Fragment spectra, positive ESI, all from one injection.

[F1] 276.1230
70.065, 14 = C4H8N+
98.060, 36 = C5H8NO+ (loss of C10H10O3)
119.049, 4 = C8H7O+ (loss of C7H11NO3)
147.044, 6 = C9H7O2+ (loss of C6H11NO2)
162.031, 8
175.039, 12 = C10H7O3+ (loss of C5H11NO)
190.026, 49 = C10H6O4+•
205.049, 100 = C11H9O4+ (loss of C4H9N)
Call: C15H18NO4+; most likely C15H17NO4 as [M+H]+. No structure assigned. tR 15.0 min.
Ranked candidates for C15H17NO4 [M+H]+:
- COc1cc2c(cc1C=CC(=O)N1CCCC1)OCO2 (0.49)
- COc1cc(C=CC(=O)N2CCCC2)cc2c1OCO2 (0.05)
- not listed (0.46)

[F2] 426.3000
69.070, 19 = C5H9+
84.080, 19 = C5H10N+
86.096, 100 = C5H12N+
98.096, 27 = C6H12N+
112.075, 68 = C6H10NO+
135.044, 82 = C8H7O2+
145.065, 6 = C10H9O+
154.122, 7 = C9H16NO+
161.059, 8 = C10H9O2+
168.138, 5 = C10H18NO+
175.075, 27 = C11H11O2+
182.154, 3
426.301, 9 = C27H40NO3+ precursor
Call: C27H40NO3+; most likely C27H39NO3 as [M+H]+. No structure assigned. Likely class: Benzodioxoles. tR 15.1 min.
Ranked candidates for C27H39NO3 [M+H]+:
- O=C(C=CCCCCCCCCCCC=Cc1ccc2c(c1)OCO2)N1CCCCC1 (in silico) (0.17)
- not listed (0.83)

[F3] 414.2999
70.065, 20 = C4H8N+
72.081, 100 = C4H10N+
84.081, 32 = C5H10N+
98.060, 32 = C5H8NO+
135.044, 76 = C8H7O2+
140.107, 5 = C8H14NO+
154.122, 5 = C9H16NO+
168.138, 4
292.264, 20 = C19H34NO+ (loss of C7H6O2)
414.300, 10 = C26H40NO3+ precursor
Call: Composition C26H40NO3+; not identified further. tR 15.1 min.

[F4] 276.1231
70.065, 14 = C4H8N+
98.060, 35 = C5H8NO+ (loss of C10H10O3)
119.049, 4
147.044, 7 = C9H7O2+ (loss of C6H11NO2)
162.031, 8
175.039, 14 = C10H7O3+ (loss of C5H11NO)
190.026, 52 = C10H6O4+•
205.049, 100 = C11H9O4+ (loss of C4H9N)
Call: Composition C15H18NO4+; not identified further. tR 15.1 min.

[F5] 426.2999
67.054, 4
69.070, 10 = C5H9+
81.070, 4 = C6H9+
84.081, 21 = C5H10N+
86.096, 100 = C5H12N+
95.085, 5 = C7H11+
98.096, 93 = C6H12N+
112.076, 36 = C6H10NO+
135.044, 97 = C8H7O2+
145.065, 4
157.065, 4
161.060, 11 = C10H9O2+
163.075, 4
175.076, 13 = C11H11O2+
177.092, 5 = C11H13O2+
304.265, 5
341.212, 6 = C22H29O3+ (loss of C5H11N)
426.302, 14 = C27H40NO3+ precursor
Call: C27H40NO3+; most likely C27H39NO3 as [M+H]+. No structure assigned. Likely class: Benzodioxoles. tR 15.1 min.
Ranked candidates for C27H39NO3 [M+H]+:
- O=C(C=CCCCCCCCCCCC=Cc1ccc2c(c1)OCO2)N1CCCCC1 (in silico) (0.17)
- not listed (0.83)

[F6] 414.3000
70.065, 15 = C4H8N+
72.080, 100 = C4H10N+
84.080, 30 = C5H10N+
98.060, 70 = C5H8NO+
135.044, 56 = C8H7O2+
140.106, 8 = C8H14NO+
154.122, 6 = C9H16NO+
168.138, 4 = C10H18NO+
414.300, 40 = C26H40NO3+ precursor
Call: Composition C26H40NO3+; not identified further. Likely class: Benzodioxoles. tR 15.2 min.

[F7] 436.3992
89.059, 100
110.868, 13
133.086, 55
154.123, 52 = C9H16NO+
155.126, 24
177.112, 17
194.189, 11 = C13H24N+
195.122, 27 = C8H19O5+
232.960, 13
350.075, 12
Call: Composition C24H54NO5+; not identified further. tR 15.2 min.

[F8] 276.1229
70.065, 12 = C4H8N+
98.060, 33 = C5H8NO+ (loss of C10H10O3)
119.049, 4
147.044, 6 = C9H7O2+ (loss of C6H11NO2)
162.031, 6
175.039, 13 = C10H7O3+ (loss of C5H11NO)
190.026, 46 = C10H6O4+•
205.049, 100 = C11H9O4+ (loss of C4H9N)
Call: Composition C15H18NO4+; not identified further. tR 15.3 min.

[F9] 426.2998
67.054, 4 = C5H7+
69.070, 12 = C5H9+
81.070, 4 = C6H9+
84.081, 26 = C5H10N+
86.096, 92 = C5H12N+
95.085, 4
98.096, 52 = C6H12N+
112.076, 51 = C6H10NO+
131.049, 5 = C9H7O+
135.044, 100 = C8H7O2+
161.060, 12 = C10H9O2+
175.076, 7 = C11H11O2+
304.264, 25 = C20H34NO+ (loss of C7H6O2)
341.211, 7 = C22H29O3+ (loss of C5H11N)
426.301, 19 = C27H40NO3+ precursor
Call: Level 3: related to the [M+H]+ ion of Pipernonaline, O=C(C=CCCCCC=Cc1ccc2c(c1)OCO2)N1CCCCC1, with +C6H12 (+84.0939 Da). 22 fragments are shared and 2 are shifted. Ion C27H40NO3+, neutral C27H39NO3. The link is tentative. tR 15.3 min.

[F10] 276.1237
70.065, 12 = C4H8N+
98.060, 33 = C5H8NO+ (loss of C10H10O3)
119.049, 3
147.044, 7 = C9H7O2+ (loss of C6H11NO2)
162.031, 8
175.039, 13 = C10H7O3+ (loss of C5H11NO)
190.026, 48 = C10H6O4+•
205.050, 100 = C11H9O4+ (loss of C4H9N)
Call: C15H18NO4+; most likely C15H17NO4 as [M+H]+. No structure assigned. tR 15.3 min.
Ranked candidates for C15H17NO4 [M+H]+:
- COc1cc2c(cc1C=CC(=O)N1CCCC1)OCO2 (0.49)
- COc1cc(C=CC(=O)N2CCCC2)cc2c1OCO2 (0.05)
- not listed (0.46)

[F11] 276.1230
70.065, 13 = C4H8N+
98.060, 34 = C5H8NO+ (loss of C10H10O3)
119.049, 3
147.044, 7 = C9H7O2+ (loss of C6H11NO2)
162.031, 8
175.039, 13 = C10H7O3+ (loss of C5H11NO)
190.026, 52 = C10H6O4+•
205.049, 100 = C11H9O4+ (loss of C4H9N)
Call: Composition C15H18NO4+; not identified further. tR 15.4 min.

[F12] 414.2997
70.065, 7 = C4H8N+
72.080, 90 = C4H10N+
84.080, 100 = C5H10N+
98.060, 15 = C5H8NO+
123.043, 5 = C7H7O2+
126.091, 4
135.043, 39 = C8H7O2+
137.059, 12 = C8H9O2+
163.075, 4
177.091, 4
343.226, 6 = C22H31O3+ (loss of C4H9N)
414.300, 37 = C26H40NO3+ precursor
Call: Composition C26H40NO3+; not identified further. Likely class: Benzodioxoles. tR 15.4 min.

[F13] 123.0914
53.039, 2 = C4H5+ (loss of C3H6N2)
54.034, 1 = C3H4N+ (loss of C4H7N)
55.054, 5 = C4H7+ (loss of C3H4N2)
65.039, 1
67.042, 4
67.054, 3
79.054, 4
80.050, 3 = C5H6N+ (loss of C2H5N)
80.058, 4
81.070, 3
82.065, 31 = C5H8N+ (loss of C2H3N)
96.081, 1 = C6H10N+ (loss of HCN)
108.069, 3
108.077, 2
123.092, 100 = C7H11N2+ precursor
Call: [M+H]+ of C7H10N2. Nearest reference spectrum 2,3,5-Trimethylpyrazine, Cc1cnc(C)c(C)n1; the fit is partial, so an isomer is as likely. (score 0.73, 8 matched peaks). tR 15.4 min.

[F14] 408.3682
70.065, 3
71.085, 3
72.081, 28
87.044, 3
89.059, 100
95.085, 3
98.060, 23
107.070, 3
133.086, 34
151.097, 7 = C6H15O4+
195.123, 18 = C8H19O5+
390.374, 25
Call: Composition C22H50NO5+; not identified further. Likely class: Organooxygen compounds. tR 15.5 min.

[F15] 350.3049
70.065, 9 = C4H8N+
72.081, 100 = C4H10N+
89.059, 24
98.060, 88 = C5H8NO+
105.073, 4
114.091, 7 = C6H12NO+
115.093, 6
133.104, 7
151.096, 5
210.110, 8
Call: C22H40NO2+; most likely C22H39NO2 as [M+H]+. No structure assigned. tR 15.5 min.

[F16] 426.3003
67.054, 8 = C5H7+
69.069, 26 = C5H9+
70.065, 5 = C4H8N+
72.080, 4
81.069, 5 = C6H9+
84.080, 42 = C5H10N+
86.096, 80 = C5H12N+
89.059, 8
93.070, 4
95.049, 3
95.085, 6 = C7H11+
98.096, 61 = C6H12N+
107.085, 4
112.075, 100 = C6H10NO+
122.096, 4
123.043, 9 = C7H7O2+
135.043, 93 = C8H7O2+
137.059, 6 = C8H9O2+
140.106, 9 = C8H14NO+
147.080, 4 = C10H11O+
149.060, 4
152.106, 5 = C9H14NO+
161.059, 6 = C10H9O2+
163.075, 5 = C10H11O2+
166.122, 5 = C10H16NO+
175.075, 7 = C11H11O2+
177.091, 6 = C11H13O2+
304.261, 4
341.211, 5 = C22H29O3+ (loss of C5H11N)
426.300, 72 = C27H40NO3+ precursor
Call: C27H40NO3+; most likely C27H39NO3 as [M+H]+. No structure assigned. tR 15.5 min.
Ranked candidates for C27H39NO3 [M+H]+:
- O=C(C=CCCCCCCCCCCC=Cc1ccc2c(c1)OCO2)N1CCCCC1 (in silico) (0.17)
- not listed (0.83)

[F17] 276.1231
70.065, 13 = C4H8N+
98.060, 32 = C5H8NO+ (loss of C10H10O3)
119.049, 4
147.044, 6 = C9H7O2+ (loss of C6H11NO2)
162.031, 7
175.039, 12 = C10H7O3+ (loss of C5H11NO)
190.026, 46 = C10H6O4+•
205.050, 100 = C11H9O4+ (loss of C4H9N)
Call: C15H18NO4+; most likely C15H17NO4 as [M+H]+. No structure assigned. tR 15.5 min.
Ranked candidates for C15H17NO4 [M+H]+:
- COc1cc2c(cc1C=CC(=O)N1CCCC1)OCO2 (0.49)
- COc1cc(C=CC(=O)N2CCCC2)cc2c1OCO2 (0.05)
- not listed (0.46)

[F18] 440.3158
67.054, 5 = C5H7+
69.070, 4 = C5H9+
70.065, 10 = C4H8N+
72.081, 91 = C4H10N+
81.070, 6 = C6H9+
84.081, 86 = C5H10N+
89.059, 36
90.063, 5
95.085, 5 = C7H11+
98.060, 24 = C5H8NO+
107.085, 4 = C8H11+
124.932, 3
133.086, 14
135.044, 100 = C8H7O2+
137.060, 4
145.064, 3
149.059, 4 = C9H9O2+
157.064, 4 = C11H9O+
161.060, 13 = C10H9O2+
163.075, 7 = C10H11O2+
171.080, 4 = C12H11O+
173.097, 3
175.076, 17 = C11H11O2+
177.091, 7 = C11H13O2+
187.077, 4
318.281, 5
369.243, 5
440.316, 16 = C28H42NO3+ precursor
Call: C28H42NO3+; most likely C28H41NO3 as [M+H]+. No structure assigned. tR 15.5 min.

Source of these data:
Organism or sample type: Piper
Mass spectrometer: Orbitrap ID-X
Preparation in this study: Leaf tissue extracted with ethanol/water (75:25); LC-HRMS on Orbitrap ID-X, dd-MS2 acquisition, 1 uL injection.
Extract: ethanol/water 75:25
Material: leaf
Method: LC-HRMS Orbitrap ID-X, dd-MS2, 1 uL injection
Title: Piper Plants LC-HRMS Screening
Accession: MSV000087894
